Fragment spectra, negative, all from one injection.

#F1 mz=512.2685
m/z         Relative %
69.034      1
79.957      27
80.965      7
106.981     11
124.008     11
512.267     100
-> C26H42NO7S-; most likely C26H43NO7S as [M-H]-. No structure assigned. Class: Steroids and steroid derivatives. Confidence 0.99. It comes off at 575 s. Collision energy 40.
Peaks: m/z 512.267 C26H42NO7S- precursor | m/z 124.008 C2H6NO3S- | m/z 106.981 C2H3O3S- | m/z 80.965 HO3S-
Chance of each structure for C26H43NO7S [M-H]-: CC(C=CC(=O)NCCS(=O)(=O)O)C1CCC2C3C(O)C(O)C4CC(O)CCC4(C)C3CCC12C: 0.09 | CC(CCC(=O)NCCS(=O)(=O)O)C1CCC2C3C(O)C=C4CC(O)CCC4(C)C3CC(O)C12C (in silico): 0.04 | other: 0.87

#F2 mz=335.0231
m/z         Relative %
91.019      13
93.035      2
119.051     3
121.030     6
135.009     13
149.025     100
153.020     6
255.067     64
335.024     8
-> C15H11O7S-; most likely C15H12O7S as [M-H]-. No structure assigned. Confidence 0.99. It comes off at 573 s. Collision energy 40.
Peaks: m/z 335.024 C15H11O7S- precursor | m/z 255.067 C15H11O4- loss of SO3 | m/z 153.020 C7H5O4- loss of C8H6O3S | m/z 149.025 C8H5O3- loss of C7H6O4S | m/z 121.030 C7H5O2-
Chance of each structure for C15H12O7S [M-H]-: O=C1c2ccc(O)cc2OCC1c1ccc(OS(=O)(=O)O)cc1 (in silico): 0.12 | O=C1c2ccc(OS(=O)(=O)O)cc2OCC1c1ccc(O)cc1 (in silico): 0.04 | other: 0.84

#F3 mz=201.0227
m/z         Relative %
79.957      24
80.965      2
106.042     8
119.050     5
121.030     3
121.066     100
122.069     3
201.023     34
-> C8H9O4S-; most likely C8H10O4S as [M-H]-. No structure assigned. Class: Organic sulfuric acids and derivatives. Confidence 0.88. It comes off at 572 s. Collision energy 40.
Peaks: m/z 201.023 C8H9O4S- precursor | m/z 121.066 C8H9O- loss of SO3 | m/z 119.050 C8H7O- loss of H2O3S
Chance of each structure for C8H10O4S [M-H]-: 4-ethylphenyl hydrogen sulfate, CCc1ccc(OS(=O)(=O)O)cc1: 0.20 | 3-ethylphenyl sulfate, CCc1cccc(OS(=O)(=O)O)c1: 0.05 | 2,5-dimethylphenyl hydrogen sulfate, Cc1ccc(C)c(OS(=O)(=O)O)c1: 0.03 | other: 0.72

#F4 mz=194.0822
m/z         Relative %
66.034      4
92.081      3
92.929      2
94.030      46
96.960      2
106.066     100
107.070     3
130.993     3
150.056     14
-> C10H12NO3-; most likely C10H13NO3 as [M-H]-. No structure assigned. Confidence 0.93. It comes off at 577 s. Collision energy 40.
Peaks: m/z 150.056 C8H8NO2- loss of C2H4O | m/z 106.066 C7H8N- loss of C3H4O3 | m/z 94.030 C5H4NO- loss of C5H8O2 | m/z 66.034 C4H4N- loss of C6H8O3

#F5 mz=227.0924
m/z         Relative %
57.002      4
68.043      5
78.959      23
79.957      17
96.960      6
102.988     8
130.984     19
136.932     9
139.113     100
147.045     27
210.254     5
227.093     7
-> C11H15O5-; most likely C11H16O5 as [M-H]-. No structure assigned. Confidence 0.95. It comes off at 570 s. Collision energy 40.
Peaks: m/z 227.093 C11H15O5- precursor | m/z 147.045 C9H7O2- loss of C2H8O3 | m/z 139.113 C9H15O- loss of C2O4

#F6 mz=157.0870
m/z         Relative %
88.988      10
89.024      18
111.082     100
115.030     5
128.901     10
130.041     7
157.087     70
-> Composition C8H13O3-; not identified further. Confidence 0.99. It comes off at 576 s. Collision energy 40.
Peaks: m/z 157.087 C8H13O3- precursor | m/z 111.082 C7H11O- loss of CH2O2 | m/z 89.024 C3H5O3- loss of C5H8

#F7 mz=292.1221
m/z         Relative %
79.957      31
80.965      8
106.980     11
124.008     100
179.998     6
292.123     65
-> C12H22NO5S-; most likely C12H23NO5S as [M-H]-. No structure assigned. Class: Fatty Acyls. Confidence 0.97. It comes off at 580 s. Collision energy 40.
Peaks: m/z 292.123 C12H22NO5S- precursor | m/z 179.998 C4H6NO5S- loss of C8H16 | m/z 124.008 C2H6NO3S- loss of C10H16O2 | m/z 106.980 C2H3O3S- loss of C10H19NO2 | m/z 80.965 HO3S-

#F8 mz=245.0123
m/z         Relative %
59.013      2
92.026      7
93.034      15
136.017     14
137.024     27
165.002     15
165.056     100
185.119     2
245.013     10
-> Composition C9H9O6S-; not identified further. Class: Benzene and substituted derivatives. Confidence 1.00. It comes off at 572 s. Collision energy 40.
Peaks: m/z 245.013 C9H9O6S- precursor | m/z 165.056 C9H9O3- loss of SO3 | m/z 165.002 C8H5O2S- loss of CH4O4 | m/z 137.024 C7H5O3- loss of C2H4O3S | m/z 136.017 C7H4O3-• | m/z 93.034 C6H5O- loss of C3H4O5S

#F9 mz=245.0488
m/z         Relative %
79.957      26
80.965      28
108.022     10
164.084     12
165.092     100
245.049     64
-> Composition C10H13O5S-; not identified further. Class: Organic sulfuric acids and derivatives. Confidence 1.00. It comes off at 584 s. Collision energy 40.
Peaks: m/z 245.049 C10H13O5S- precursor | m/z 165.092 C10H13O2- loss of SO3 | m/z 164.084 C10H12O2-• | m/z 108.022 C6H4O2-• | m/z 80.965 HO3S- loss of C10H12O2

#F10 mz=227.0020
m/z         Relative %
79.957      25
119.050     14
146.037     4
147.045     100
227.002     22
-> C9H7O5S-; most likely C9H8O5S as [M-H]-. No structure assigned. Confidence 0.99. It comes off at 578 s. Collision energy 40.
Peaks: m/z 227.002 C9H7O5S- precursor | m/z 147.045 C9H7O2- loss of SO3 | m/z 119.050 C8H7O- loss of CO4S
Chance of each structure for C9H8O5S [M-H]-: {4-[(1E)-3-oxoprop-1-en-1-yl]phenyl}oxidanesulfonic acid, O=CC=Cc1ccc(OS(=O)(=O)O)cc1: 0.10 | other: 0.90

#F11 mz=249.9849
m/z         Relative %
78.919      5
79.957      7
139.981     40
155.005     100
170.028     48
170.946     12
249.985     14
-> C7H8NO5S2-; most likely C7H9NO5S2 as [M-H]-. No structure assigned. Confidence 0.77. It comes off at 575 s. Collision energy 40.
Peaks: m/z 249.985 C7H8NO5S2- precursor | m/z 170.028 C7H8NO2S- loss of SO3 | m/z 155.005 C6H5NO2S-•

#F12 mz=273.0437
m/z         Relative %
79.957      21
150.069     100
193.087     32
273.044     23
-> Composition C11H13O6S-; not identified further. Confidence 0.97. It comes off at 583 s. Collision energy 40.
Peaks: m/z 273.044 C11H13O6S- precursor | m/z 193.087 C11H13O3- loss of SO3 | m/z 150.069 C9H10O2-•

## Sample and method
Sample origin: Canis lupus familiaris
Acquired on: Thermo Q Exactive Orbitrap
Study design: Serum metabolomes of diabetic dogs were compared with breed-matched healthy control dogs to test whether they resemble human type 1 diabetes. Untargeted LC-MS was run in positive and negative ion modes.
Material: serum
Sample: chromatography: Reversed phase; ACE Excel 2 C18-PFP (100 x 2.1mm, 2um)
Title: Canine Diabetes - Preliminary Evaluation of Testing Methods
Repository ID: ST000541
